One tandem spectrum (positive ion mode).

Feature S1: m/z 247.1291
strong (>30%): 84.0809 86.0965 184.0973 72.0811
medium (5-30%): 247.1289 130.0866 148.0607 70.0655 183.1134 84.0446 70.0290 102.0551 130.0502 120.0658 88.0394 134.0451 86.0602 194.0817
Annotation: Likely formula C10H18N2O5 ([M+H]+, ion C10H19N2O5+). Class: Carboxylic acids and derivatives. Confidence 0.98. Elutes at 19 s.
Peak formulas, by exact mass: 247.1289 C10H19N2O5+ precursor; 194.0817 C10H12NO3+ loss of 2 H2O + NH3; 184.0973 C9H14NO3+ loss of CH5NO2; 183.1134 C9H15N2O2+ loss of CH2O2 + H2O; 148.0607 C5H10NO4+ loss of C5H9NO; 134.0451 C4H8NO4+; 130.0866 C6H12NO2+; 130.0502 C5H8NO3+; 120.0658 C4H10NO3+; 102.0551 C4H8NO2+; 88.0394 C3H6NO2+; 86.0965 C5H12N+; 86.0602 C4H8NO+; 84.0809 C5H10N+; 84.0446 C4H6NO+; 72.0811 C4H10N+; 70.0655 C4H8N+; 70.0290 C3H4NO+

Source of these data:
Organism or sample type: Mus musculus
Acquired on: Q Exactive
Run details: treatment: mono-colonized with Clostridium sporogenes; material: feces
Study: Mono-Colonized GF Reporter Mice
Tags: Germ-free, Mouse
Repository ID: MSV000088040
